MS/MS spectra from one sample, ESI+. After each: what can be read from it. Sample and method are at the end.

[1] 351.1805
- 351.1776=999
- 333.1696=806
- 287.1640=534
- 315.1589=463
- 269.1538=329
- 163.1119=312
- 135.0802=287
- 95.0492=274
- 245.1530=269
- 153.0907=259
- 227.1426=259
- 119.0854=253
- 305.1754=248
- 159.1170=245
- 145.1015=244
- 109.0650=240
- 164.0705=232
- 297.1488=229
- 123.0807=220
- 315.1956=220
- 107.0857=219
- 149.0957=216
Unknown. It comes off at 6.3 min.

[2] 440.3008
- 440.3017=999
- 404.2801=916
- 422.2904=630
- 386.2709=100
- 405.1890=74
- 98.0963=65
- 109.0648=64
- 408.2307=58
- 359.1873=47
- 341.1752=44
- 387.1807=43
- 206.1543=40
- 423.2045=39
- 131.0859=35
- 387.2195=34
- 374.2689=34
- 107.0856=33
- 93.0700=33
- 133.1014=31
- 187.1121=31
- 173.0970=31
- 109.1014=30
Likely formula C24H41NO6 ([M+H]+, ion C24H42NO6+). It comes off at 6.6 min.
Annotated peaks: 440.3017 C24H42NO6+ (precursor) | 422.2904 C24H40NO5+ | 404.2801 C24H38NO4+ | 206.1543 C13H20NO+ | 109.0648 C7H9O+ | 98.0963 C6H12N+

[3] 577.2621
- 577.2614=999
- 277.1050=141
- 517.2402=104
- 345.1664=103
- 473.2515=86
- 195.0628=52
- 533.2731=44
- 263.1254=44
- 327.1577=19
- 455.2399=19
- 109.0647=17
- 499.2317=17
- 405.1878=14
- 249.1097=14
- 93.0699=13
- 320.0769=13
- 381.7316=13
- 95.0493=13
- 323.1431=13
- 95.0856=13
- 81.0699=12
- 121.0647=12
Likely formula C28H42O11 ([M+Na]+, ion C28H42NaO11+). It comes off at 6.7 min.
Annotated peaks: 577.2614 C28H42NaO11+ (precursor) | 533.2731 C27H42NaO9+ | 517.2402 C26H38NaO9+ | 473.2515 C25H38NaO7+ | 455.2399 C25H36NaO6+ | 405.1878 C20H30NaO7+ | 345.1664 C18H26NaO5+ | 327.1577 C18H24NaO4+ | 277.1050 C13H18NaO5+ | 263.1254 C13H20NaO4+ | 249.1097 C12H18NaO4+ | 195.0628 C8H12NaO4+ | 121.0647 C8H9O+ | 109.0647 C7H9O+ | 95.0856 C7H11+ | 95.0493 C6H7O+ | 93.0699 C7H9+ | 81.0699 C6H9+

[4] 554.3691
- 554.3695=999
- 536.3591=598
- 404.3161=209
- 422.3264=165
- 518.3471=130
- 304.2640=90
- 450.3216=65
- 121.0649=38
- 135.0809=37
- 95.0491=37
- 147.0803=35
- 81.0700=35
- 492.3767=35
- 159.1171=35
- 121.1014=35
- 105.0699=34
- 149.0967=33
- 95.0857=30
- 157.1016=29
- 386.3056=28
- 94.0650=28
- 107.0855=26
The ion is C30H52NO8+. It comes off at 6.8 min.
Annotated peaks: 554.3695 C30H52NO8+ (precursor) | 536.3591 C30H50NO7+ | 518.3471 C30H48NO6+ | 450.3216 C26H44NO5+ | 422.3264 C25H44NO4+ | 404.3161 C25H42NO3+ | 386.3056 C25H40NO2+ | 304.2640 C20H34NO+ | 159.1171 C12H15+ | 157.1016 C12H13+ | 149.0967 C10H13O+ | 147.0803 C10H11O+ | 135.0809 C9H11O+ | 121.1014 C9H13+ | 121.0649 C8H9O+ | 107.0855 C8H11+ | 105.0699 C8H9+ | 95.0857 C7H11+ | 95.0491 C6H7O+ | 94.0650 C6H8N+ | 81.0700 C6H9+

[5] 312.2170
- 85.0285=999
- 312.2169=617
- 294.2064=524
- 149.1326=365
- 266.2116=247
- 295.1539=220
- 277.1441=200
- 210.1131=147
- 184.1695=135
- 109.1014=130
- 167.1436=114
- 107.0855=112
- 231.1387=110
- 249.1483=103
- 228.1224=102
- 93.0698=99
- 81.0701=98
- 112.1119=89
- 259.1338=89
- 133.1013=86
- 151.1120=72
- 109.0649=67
Level 3: CAR 10:2 | C17H29NO4 | [M+H]+. It comes off at 6.9 min.
Annotated peaks: 312.2169 C17H30NO4+ (precursor) | 294.2064 C17H28NO3+ | 266.2116 C16H28NO2+ | 249.1483 C15H21O3+ | 231.1387 C15H19O2+ | 228.1224 C11H18NO4+ | 210.1131 C11H16NO3+ | 184.1695 C11H22NO+ | 167.1436 C11H19O+ | 151.1120 C10H15O+ | 149.1326 C11H17+ | 133.1013 C10H13+ | 112.1119 C7H14N+ | 109.1014 C8H13+ | 109.0649 C7H9O+ | 107.0855 C8H11+ | 93.0698 C7H9+ | 85.0285 C4H5O2+ | 81.0701 C6H9+

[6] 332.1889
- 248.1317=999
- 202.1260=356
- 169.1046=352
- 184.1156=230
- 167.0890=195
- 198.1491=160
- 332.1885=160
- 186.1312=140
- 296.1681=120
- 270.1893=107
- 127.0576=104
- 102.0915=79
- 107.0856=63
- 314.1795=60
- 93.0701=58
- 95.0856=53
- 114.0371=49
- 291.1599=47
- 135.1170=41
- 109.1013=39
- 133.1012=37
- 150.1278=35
Likely formula C16H29NO4S ([M+H]+, ion C16H30NO4S+). It comes off at 6.9 min.
Annotated peaks: 332.1885 C16H30NO4S+ (precursor) | 314.1795 C16H28NO3S+ | 296.1681 C16H26NO2S+ | 270.1893 C15H28NOS+ | 248.1317 C11H22NO3S+ | 202.1260 C10H20NOS+ | 198.1491 C11H20NO2+ | 186.1312 C10H20NS+ | 184.1156 C10H18NS+ | 169.1046 C10H17S+ | 167.0890 C10H15S+ | 135.1170 C10H15+ | 127.0576 C7H11S+ | 114.0371 C5H8NS+ | 107.0856 C8H11+ | 102.0915 C5H12NO+ | 95.0856 C7H11+ | 93.0701 C7H9+

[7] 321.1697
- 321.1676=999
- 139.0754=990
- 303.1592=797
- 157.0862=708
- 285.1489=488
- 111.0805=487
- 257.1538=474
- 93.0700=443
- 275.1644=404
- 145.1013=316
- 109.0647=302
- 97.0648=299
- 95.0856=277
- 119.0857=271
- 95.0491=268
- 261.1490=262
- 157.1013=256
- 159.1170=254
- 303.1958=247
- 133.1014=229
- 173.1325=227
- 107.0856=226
No annotation. It comes off at 7.0 min.

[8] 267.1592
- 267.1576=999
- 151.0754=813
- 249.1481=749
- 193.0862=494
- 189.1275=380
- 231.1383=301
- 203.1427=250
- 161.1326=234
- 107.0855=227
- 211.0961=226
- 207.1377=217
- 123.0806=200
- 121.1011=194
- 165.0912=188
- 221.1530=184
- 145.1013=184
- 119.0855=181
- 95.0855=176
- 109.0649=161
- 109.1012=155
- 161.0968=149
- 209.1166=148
Unassigned. It comes off at 7.0 min.

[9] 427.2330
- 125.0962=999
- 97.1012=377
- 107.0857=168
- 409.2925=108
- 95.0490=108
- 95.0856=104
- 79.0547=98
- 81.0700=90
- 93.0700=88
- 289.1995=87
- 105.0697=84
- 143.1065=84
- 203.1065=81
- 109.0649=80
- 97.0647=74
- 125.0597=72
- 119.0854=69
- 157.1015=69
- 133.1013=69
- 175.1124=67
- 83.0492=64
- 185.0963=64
Likely formula C22H34O8 ([M+H]+, ion C22H35O8+). It comes off at 7.0 min.
Annotated peaks: 203.1065 C13H15O2+ | 185.0963 C13H13O+ | 175.1124 C12H15O+ | 157.1015 C12H13+ | 143.1065 C8H15O2+ | 133.1013 C10H13+ | 125.0962 C8H13O+ | 125.0597 C7H9O2+ | 119.0854 C9H11+ | 109.0649 C7H9O+ | 107.0857 C8H11+ | 105.0697 C8H9+ | 97.1012 C7H13+ | 97.0647 C6H9O+ | 95.0856 C7H11+ | 95.0490 C6H7O+ | 93.0700 C7H9+ | 83.0492 C5H7O+ | 81.0700 C6H9+ | 79.0547 C6H7+

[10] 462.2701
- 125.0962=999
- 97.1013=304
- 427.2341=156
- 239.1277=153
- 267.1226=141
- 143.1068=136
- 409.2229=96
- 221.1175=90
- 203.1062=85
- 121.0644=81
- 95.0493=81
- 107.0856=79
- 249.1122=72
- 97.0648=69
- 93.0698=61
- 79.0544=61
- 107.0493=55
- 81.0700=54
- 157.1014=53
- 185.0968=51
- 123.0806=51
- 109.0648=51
Likely formula C22H36O9 ([M+NH4]+, ion C22H40NO9+). It comes off at 7.0 min.
Annotated peaks: 427.2341 C22H35O8+ | 409.2229 C22H33O7+ | 249.1122 C14H17O4+ | 239.1277 C13H19O4+ | 221.1175 C13H17O3+ | 203.1062 C13H15O2+ | 185.0968 C13H13O+ | 157.1014 C12H13+ | 143.1068 C8H15O2+ | 125.0962 C8H13O+ | 123.0806 C8H11O+ | 121.0644 C8H9O+ | 109.0648 C7H9O+ | 107.0856 C8H11+ | 107.0493 C7H7O+ | 97.1013 C7H13+ | 97.0648 C6H9O+ | 95.0493 C6H7O+ | 93.0698 C7H9+ | 81.0700 C6H9+ | 79.0544 C6H7+

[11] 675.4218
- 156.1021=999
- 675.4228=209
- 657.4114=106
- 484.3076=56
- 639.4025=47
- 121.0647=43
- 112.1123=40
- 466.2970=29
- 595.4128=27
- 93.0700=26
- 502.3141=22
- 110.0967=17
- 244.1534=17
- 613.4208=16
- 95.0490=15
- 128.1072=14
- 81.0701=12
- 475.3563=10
C37H59N2O9+ fits the precursor and fragments; [M+H]+ of C37H58N2O9. Structure not assigned. It comes off at 7.2 min.
Annotated peaks: 675.4228 C37H59N2O9+ (precursor) | 657.4114 C37H57N2O8+ | 639.4025 C37H55N2O7+ | 484.3076 C29H42NO5+ | 156.1021 C8H14NO2+ | 121.0647 C8H9O+ | 112.1123 C7H14N+

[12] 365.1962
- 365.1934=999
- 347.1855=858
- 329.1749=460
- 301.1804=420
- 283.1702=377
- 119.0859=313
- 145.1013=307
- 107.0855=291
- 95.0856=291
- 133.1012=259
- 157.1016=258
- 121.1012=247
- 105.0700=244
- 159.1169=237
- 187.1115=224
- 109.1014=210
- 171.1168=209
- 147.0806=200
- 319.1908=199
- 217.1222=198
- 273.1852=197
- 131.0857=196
Unassigned. It comes off at 7.3 min.

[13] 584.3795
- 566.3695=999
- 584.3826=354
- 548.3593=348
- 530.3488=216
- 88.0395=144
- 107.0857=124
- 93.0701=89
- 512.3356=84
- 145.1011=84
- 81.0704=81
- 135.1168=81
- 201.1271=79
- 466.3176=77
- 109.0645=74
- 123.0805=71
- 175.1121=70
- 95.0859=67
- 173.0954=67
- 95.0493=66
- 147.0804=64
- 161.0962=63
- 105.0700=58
The ion is C31H54NO9+. It comes off at 7.4 min.
Annotated peaks: 584.3826 C31H54NO9+ (precursor) | 566.3695 C31H52NO8+ | 548.3593 C31H50NO7+ | 530.3488 C31H48NO6+ | 512.3356 C31H46NO5+ | 466.3176 C26H44NO6+ | 201.1271 C14H17O+ | 175.1121 C12H15O+ | 173.0954 C12H13O+ | 161.0962 C11H13O+ | 147.0804 C10H11O+ | 145.1011 C11H13+ | 135.1168 C10H15+ | 123.0805 C8H11O+ | 109.0645 C7H9O+ | 107.0857 C8H11+ | 105.0700 C8H9+ | 95.0859 C7H11+ | 95.0493 C6H7O+ | 93.0701 C7H9+ | 88.0395 C3H6NO2+ | 81.0704 C6H9+

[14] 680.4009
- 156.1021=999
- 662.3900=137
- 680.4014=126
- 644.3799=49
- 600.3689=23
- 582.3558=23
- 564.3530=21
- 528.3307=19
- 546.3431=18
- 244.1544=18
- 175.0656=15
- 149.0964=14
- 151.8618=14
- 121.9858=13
Tentative composition C36H58NO11+. It comes off at 7.6 min.
Annotated peaks: 680.4014 C36H58NO11+ (precursor) | 662.3900 C36H56NO10+ | 644.3799 C36H54NO9+ | 156.1021 C8H14NO2+

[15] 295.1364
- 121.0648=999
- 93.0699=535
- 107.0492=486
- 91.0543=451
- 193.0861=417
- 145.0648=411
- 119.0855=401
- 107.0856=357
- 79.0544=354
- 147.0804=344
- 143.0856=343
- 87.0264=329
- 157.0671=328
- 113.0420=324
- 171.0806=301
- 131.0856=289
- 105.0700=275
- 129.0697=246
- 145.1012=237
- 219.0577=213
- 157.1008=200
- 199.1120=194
Tentative composition C16H23O3S+. It comes off at 7.6 min.
Annotated peaks: 199.1120 C14H15O+ | 193.0861 C11H13O3+ | 171.0806 C12H11O+ | 157.1008 C12H13+ | 147.0804 C10H11O+ | 145.1012 C11H13+ | 145.0648 C10H9O+ | 143.0856 C11H11+ | 131.0856 C10H11+ | 129.0697 C10H9+ | 121.0648 C8H9O+ | 119.0855 C9H11+ | 113.0420 C6H9S+ | 107.0856 C8H11+ | 107.0492 C7H7O+ | 105.0700 C8H9+ | 93.0699 C7H9+ | 91.0543 C7H7+ | 87.0264 C4H7S+ | 79.0544 C6H7+

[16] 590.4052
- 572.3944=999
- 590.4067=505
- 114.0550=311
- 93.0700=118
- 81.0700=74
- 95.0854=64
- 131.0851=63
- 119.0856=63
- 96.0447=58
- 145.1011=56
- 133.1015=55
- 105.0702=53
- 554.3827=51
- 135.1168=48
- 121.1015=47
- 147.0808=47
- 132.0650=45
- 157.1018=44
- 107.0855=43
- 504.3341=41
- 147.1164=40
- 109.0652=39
The ion is C34H56NO7+. It comes off at 7.6 min.
Annotated peaks: 590.4067 C34H56NO7+ (precursor) | 572.3944 C34H54NO6+ | 554.3827 C34H52NO5+ | 157.1018 C12H13+ | 147.0808 C10H11O+ | 145.1011 C11H13+ | 135.1168 C10H15+ | 133.1015 C10H13+ | 132.0650 C5H10NO3+ | 131.0851 C10H11+ | 121.1015 C9H13+ | 119.0856 C9H11+ | 114.0550 C5H8NO2+ | 107.0855 C8H11+ | 105.0702 C8H9+ | 96.0447 C5H6NO+ | 95.0854 C7H11+ | 93.0700 C7H9+ | 81.0700 C6H9+

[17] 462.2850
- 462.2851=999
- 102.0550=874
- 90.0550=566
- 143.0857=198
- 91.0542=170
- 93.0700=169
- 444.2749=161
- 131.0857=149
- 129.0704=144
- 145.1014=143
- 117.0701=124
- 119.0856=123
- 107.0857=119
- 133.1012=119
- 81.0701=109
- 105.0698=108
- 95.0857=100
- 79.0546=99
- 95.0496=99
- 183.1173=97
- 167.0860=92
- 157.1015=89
The ion is C26H40NO6+. It comes off at 7.6 min.
Annotated peaks: 462.2851 C26H40NO6+ (precursor) | 444.2749 C26H38NO5+ | 183.1173 C14H15+ | 167.0860 C13H11+ | 157.1015 C12H13+ | 145.1014 C11H13+ | 143.0857 C11H11+ | 133.1012 C10H13+ | 131.0857 C10H11+ | 129.0704 C10H9+ | 119.0856 C9H11+ | 117.0701 C9H9+ | 107.0857 C8H11+ | 105.0698 C8H9+ | 102.0550 C4H8NO2+ | 95.0857 C7H11+ | 95.0496 C6H7O+ | 93.0700 C7H9+ | 91.0542 C7H7+ | 90.0550 C3H8NO2+ | 81.0701 C6H9+ | 79.0546 C6H7+

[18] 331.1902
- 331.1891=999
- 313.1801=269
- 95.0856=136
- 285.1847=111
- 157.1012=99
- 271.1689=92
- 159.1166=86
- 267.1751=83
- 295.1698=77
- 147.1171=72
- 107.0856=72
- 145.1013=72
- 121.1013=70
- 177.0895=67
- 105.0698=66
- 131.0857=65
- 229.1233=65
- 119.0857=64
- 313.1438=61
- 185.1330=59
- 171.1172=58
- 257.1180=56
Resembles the [M+H]+ spectrum of 3,8,12,16-tetramethyl-7,18-dioxatricyclo[13.3.0.06,8]octadeca-2,11,15-trien-17-one (CC1=CCCC2(C)OC2CCC(C)=CC2OC(=O)C(C)=C2CC1, m/z 317.2111); the precursor differs by +O -H2. 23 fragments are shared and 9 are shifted. Formula C20H26O4, [M+H]+. The formula is firmer than the structure. It comes off at 7.7 min.
Annotated peaks: 331.1891 C20H27O4+ (precursor) | 313.1801 C20H25O3+ | 295.1698 C20H23O2+ | 285.1847 C19H25O2+ | 271.1689 C18H23O2+ | 267.1751 C19H23O+ | 185.1330 C14H17+ | 171.1172 C13H15+ | 159.1166 C12H15+ | 157.1012 C12H13+ | 147.1171 C11H15+ | 145.1013 C11H13+ | 131.0857 C10H11+ | 121.1013 C9H13+ | 119.0857 C9H11+ | 107.0856 C8H11+ | 105.0698 C8H9+ | 95.0856 C7H11+

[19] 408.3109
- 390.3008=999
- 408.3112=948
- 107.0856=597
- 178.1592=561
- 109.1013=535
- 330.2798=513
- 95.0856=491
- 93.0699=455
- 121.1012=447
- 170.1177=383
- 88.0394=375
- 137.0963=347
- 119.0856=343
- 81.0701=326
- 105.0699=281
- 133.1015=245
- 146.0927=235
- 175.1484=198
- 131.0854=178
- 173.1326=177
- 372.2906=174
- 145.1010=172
The ion is C24H42NO4+. It comes off at 7.7 min.
Annotated peaks: 408.3112 C24H42NO4+ (precursor) | 390.3008 C24H40NO3+ | 372.2906 C24H38NO2+ | 330.2798 C22H36NO+ | 178.1592 C12H20N+ | 175.1484 C13H19+ | 173.1326 C13H17+ | 170.1177 C9H16NO2+ | 145.1010 C11H13+ | 137.0963 C9H13O+ | 133.1015 C10H13+ | 131.0854 C10H11+ | 121.1012 C9H13+ | 119.0856 C9H11+ | 109.1013 C8H13+ | 107.0856 C8H11+ | 105.0699 C8H9+ | 95.0856 C7H11+ | 93.0699 C7H9+ | 88.0394 C3H6NO2+ | 81.0701 C6H9+

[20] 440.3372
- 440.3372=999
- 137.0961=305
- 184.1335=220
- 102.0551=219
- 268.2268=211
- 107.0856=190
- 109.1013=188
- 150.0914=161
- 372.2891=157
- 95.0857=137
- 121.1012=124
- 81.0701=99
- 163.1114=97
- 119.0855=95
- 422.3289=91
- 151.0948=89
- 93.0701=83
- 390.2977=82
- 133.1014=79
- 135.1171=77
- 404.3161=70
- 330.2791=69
The ion is C25H46NO5+. It comes off at 7.7 min.
Annotated peaks: 440.3372 C25H46NO5+ (precursor) | 404.3161 C25H42NO3+ | 372.2891 C24H38NO2+ | 330.2791 C22H36NO+ | 268.2268 C16H30NO2+ | 184.1335 C10H18NO2+ | 163.1114 C11H15O+ | 150.0914 C9H12NO+ | 137.0961 C9H13O+ | 135.1171 C10H15+ | 133.1014 C10H13+ | 121.1012 C9H13+ | 119.0855 C9H11+ | 109.1013 C8H13+ | 107.0856 C8H11+ | 102.0551 C4H8NO2+ | 95.0857 C7H11+ | 93.0701 C7H9+ | 81.0701 C6H9+

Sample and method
Source given for the study: environmental samples
Mass spectrometer: Q Exactive
Preparation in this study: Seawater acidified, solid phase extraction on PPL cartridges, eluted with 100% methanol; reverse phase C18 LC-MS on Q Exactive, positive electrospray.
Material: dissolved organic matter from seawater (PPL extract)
Extract: solid phase extraction (PPL), methanol
Method: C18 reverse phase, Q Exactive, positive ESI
Title: Lab ETNP 2017 and 2018
